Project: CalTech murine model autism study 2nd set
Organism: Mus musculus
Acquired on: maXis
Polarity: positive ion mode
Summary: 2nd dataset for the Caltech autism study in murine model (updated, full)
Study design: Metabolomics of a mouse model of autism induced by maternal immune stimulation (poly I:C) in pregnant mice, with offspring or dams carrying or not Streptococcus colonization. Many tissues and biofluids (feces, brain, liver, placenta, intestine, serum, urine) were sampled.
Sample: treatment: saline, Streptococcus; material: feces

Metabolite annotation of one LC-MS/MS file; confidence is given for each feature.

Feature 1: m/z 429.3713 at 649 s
83.086 4
137.094 4
165.090 100 C10H13O2+
166.095 10
173.094 4
205.119 4
409.346 15
427.308 4
427.358 18
429.369 8 precursor
Result: Composition C29H49O2+; not identified further. Estimated probability 0.94.

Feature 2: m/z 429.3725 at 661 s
107.086 8 C8H11+
165.091 34 C10H13O2+
259.240 9 C19H31+
393.351 18 C29H45+ (2 H2O lost)
411.360 100 C29H47O+ (H2O lost)
412.362 16
413.337 12
427.305 15
427.356 42
429.372 58 precursor
Result: Composition C29H49O2+; not identified further. Estimated probability 0.96.

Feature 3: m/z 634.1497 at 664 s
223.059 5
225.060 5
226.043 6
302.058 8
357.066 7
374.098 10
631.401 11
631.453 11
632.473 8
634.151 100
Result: No annotation.

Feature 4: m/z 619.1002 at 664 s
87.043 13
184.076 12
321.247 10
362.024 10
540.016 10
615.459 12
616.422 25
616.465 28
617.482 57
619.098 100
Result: Unknown.

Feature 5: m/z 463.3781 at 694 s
123.078 5
125.059 5 C7H9O2+
127.076 6
139.075 20 C8H11O2+
177.090 3 C11H13O2+
319.300 3 C22H39O+
417.371 8 C28H49O2+ (CH2O2 lost)
445.365 19 C29H49O3+ (H2O lost)
446.372 5 C29H50O3+•
463.378 100 precursor
Result: Composition C29H51O4+; not identified further. Estimated probability 0.92.

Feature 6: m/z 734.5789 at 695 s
264.268 11 C18H34N+
282.278 26 C18H36NO+
300.288 14 C18H38NO2+
536.502 15 C34H66NO3+
554.517 39
555.520 20
572.525 100 C34H70NO5+
573.529 36
574.529 7
734.576 9 precursor
Result: C40H80NO10+; most likely C40H79NO10 as [M+H]+. No structure assigned. Likely class: Sphingolipids. Estimated probability 0.99.

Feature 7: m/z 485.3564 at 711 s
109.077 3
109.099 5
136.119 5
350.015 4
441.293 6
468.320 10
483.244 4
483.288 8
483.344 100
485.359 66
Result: Not annotated.

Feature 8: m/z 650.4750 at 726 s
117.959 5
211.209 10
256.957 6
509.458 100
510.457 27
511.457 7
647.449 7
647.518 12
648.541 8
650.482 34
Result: Fragments are those of a phosphatidylethanolamine. Mass fits PE 29:0, C34H68NO8P, as [M+H]+. Sum composition; the individual chains are not resolved.

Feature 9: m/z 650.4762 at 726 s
211.205 4
256.952 4
268.263 5 C17H34NO+
509.457 100 C32H61O4+
510.460 31
511.459 6
647.432 6
647.514 6
648.514 5
650.476 38 precursor
Result: phosphatidylethanolamine; PE 29:0; C34H68NO8P; [M+H]+. Sum composition; the individual chains are not resolved.

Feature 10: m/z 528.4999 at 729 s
238.251 9 C16H32N+
252.266 7 C17H34N+
256.264 15 C16H34NO+
257.266 4
270.278 8 C17H36NO+
492.482 13
493.477 5
510.488 39 C32H64NO3+ (H2O lost)
511.491 14
528.498 100 precursor
Result: C32H66NO4+; most likely C32H65NO4 as [M+H]+. No structure assigned. Estimated probability 0.96.

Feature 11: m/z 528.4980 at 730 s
238.252 8 C16H32N+
252.268 9 C17H34N+
254.247 7 C16H32NO+
256.263 21 C16H34NO+
257.264 5
270.278 8 C17H36NO+
492.477 13 C32H62NO2+ (2 H2O lost)
510.487 38 C32H64NO3+ (H2O lost)
511.493 15
528.499 100 precursor
Result: C32H66NO4+; most likely C32H65NO4 as [M+H]+. No structure assigned. Estimated probability 0.98.

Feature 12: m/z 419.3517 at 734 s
125.060 5 C7H9O2+
141.053 4
153.054 80 C8H9O3+
154.056 4
419.351 100 precursor
Result: C27H47O3+; most likely C27H46O3 as [M+H]+. No structure assigned. Estimated probability 0.91.
Chance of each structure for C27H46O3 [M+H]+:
  CCCCCCCCCCCCCCCCCCCCC1=CC(=O)C=C(OC)C1=O (in silico): 0.08
  COc1c(O)cc(O)cc1CCC(C)CCCC(C)CCCC(C)CCC=C(C)C: 0.04
  none of these: 0.88

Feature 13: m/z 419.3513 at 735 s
125.060 4 C7H9O2+
141.054 3
153.054 78 C8H9O3+
154.057 6
419.351 100 precursor
Result: C27H47O3+; most likely C27H46O3 as [M+H]+. No structure assigned. Estimated probability 0.91.
Chance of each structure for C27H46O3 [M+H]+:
  CCCCCCCCCCCCCCCCCCCCC1=CC(=O)C=C(OC)C1=O (in silico): 0.08
  COc1c(O)cc(O)cc1CCC(C)CCCC(C)CCCC(C)CCC=C(C)C: 0.04
  none of these: 0.88

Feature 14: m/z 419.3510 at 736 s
125.059 4 C7H9O2+
141.054 3 C7H9O3+
153.054 69 C8H9O3+
154.057 4
419.352 100 precursor
Result: C27H47O3+; most likely C27H46O3 as [M+H]+. No structure assigned. Estimated probability 0.91.
Chance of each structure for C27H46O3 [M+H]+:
  CCCCCCCCCCCCCCCCCCCCC1=CC(=O)C=C(OC)C1=O (in silico): 0.08
  COc1c(O)cc(O)cc1CCC(C)CCCC(C)CCCC(C)CCC=C(C)C: 0.04
  none of these: 0.88

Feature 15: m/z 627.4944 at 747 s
145.059 20 C5H9N2O3+
237.220 44 C16H29O+
266.246 24 C17H32NO+
294.241 80 C18H32NO2+
295.244 14
381.278 28
399.287 22
609.481 37 C35H65N2O6+ (H2O lost)
625.480 53
627.495 100 precursor
Result: C35H67N2O7+; most likely C35H66N2O7 as [M+H]+. No structure assigned. Likely class: Carboxylic acids and derivatives. Estimated probability 0.96.
Chance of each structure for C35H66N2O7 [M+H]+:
  NAGlySer 14:0/16:0, CCCCCCCCCCCCCC(=O)OC(CCCCCCCC)CCCCCCC(=O)NCC(=O)NC(CO)C(=O)O: 0.08
  CCCCCCCCCCCCCC(=O)OC(CCCCCCCCCCCCC)CC(=O)NCC(=O)NC(CO)C(=O)O (in silico): 0.04
  CC(C)CCCCCCCCCCC(=O)OC(CCCCCCCCCCC(C)C)CC(=O)NCC(=O)NC(CO)C(=O)O (in silico): 0.04
  none of these: 0.84

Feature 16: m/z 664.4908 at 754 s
111.116 4
123.115 3
268.262 7 C17H34NO+
299.250 4
523.472 100 C33H63O4+
524.476 30
661.466 4
661.520 4
662.489 3
664.491 39 precursor
Result: Level 3: PE 30:0 | C35H70NO8P | [M+H]+. Only the total of carbons and double bonds is known.

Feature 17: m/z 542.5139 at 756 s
240.266 3
252.268 7 C17H34N+
266.283 3 C18H36N+
270.279 14 C17H36NO+
284.295 4 C18H38NO+
506.494 9
524.503 37 C33H66NO3+ (H2O lost)
525.505 12
526.509 3
542.515 100 precursor
Result: C33H68NO4+; most likely C33H67NO4 as [M+H]+. No structure assigned. Estimated probability 0.98.

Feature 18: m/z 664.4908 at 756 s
268.262 8 C17H34NO+
299.257 7 C18H35O3+
421.269 5 C21H42O6P+
523.472 100 C33H63O4+
524.479 29
576.464 6
577.467 5
661.521 5
662.506 5
664.496 77 precursor
Result: Lipid: PE 30:0 (C35H70NO8P, [M+H]+). Only the total of carbons and double bonds is known.

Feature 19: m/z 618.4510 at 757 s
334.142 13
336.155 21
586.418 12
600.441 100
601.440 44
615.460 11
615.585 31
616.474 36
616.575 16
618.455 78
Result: No confident match or formula.

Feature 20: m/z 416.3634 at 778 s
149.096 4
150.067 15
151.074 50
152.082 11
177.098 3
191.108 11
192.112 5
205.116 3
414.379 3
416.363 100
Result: No annotation.

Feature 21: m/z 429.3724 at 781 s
163.108 10
165.090 60 C10H13O2+
177.087 13
179.105 7 C11H15O2+
187.108 6
205.121 11 C13H17O2+
219.138 9
427.300 31
427.360 6
429.371 100 precursor
Result: Composition C29H49O2+; not identified further. Estimated probability 0.96.

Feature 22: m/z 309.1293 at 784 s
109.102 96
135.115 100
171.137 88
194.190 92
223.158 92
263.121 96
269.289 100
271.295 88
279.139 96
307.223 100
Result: Not annotated.

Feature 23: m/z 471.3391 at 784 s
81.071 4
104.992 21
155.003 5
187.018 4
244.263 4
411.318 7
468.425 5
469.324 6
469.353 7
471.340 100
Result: No annotation.

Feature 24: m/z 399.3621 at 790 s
81.070 2 C6H9+
97.065 18 C6H9O+
107.078 2
109.064 10 C7H9O+
123.081 6 C8H11O+
157.092 3
273.223 3
379.292 2
397.322 2
399.361 100 precursor
Result: Composition C28H47O+; not identified further. Likely class: Steroids and steroid derivatives. Estimated probability 0.97.
Chance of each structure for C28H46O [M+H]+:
  CCC(C)CCCC(C)C1CCC2C3CCC4=CC(=O)CCC4(C)C3CCC12C: 0.20
  campest-4-en-3-one, CC(C)C(C)CCC(C)C1CCC2C3CCC4=CC(=O)CCC4(C)C3CCC12C: 0.12
  CCC(CCCC1CCC2C3CCC4=CC(=O)CCC4(C)C3CCC12C)C(C)C: 0.04
  CC(C)CCCC(C)C1CCC2C3C(C)CC4=CC(=O)CCC4(C)C3CCC12C: 0.04
  CCC(CCCC(C)C)C1CCC2C3CCC4=CC(=O)CCC4(C)C3CCC12C: 0.04
  none of these: 0.56
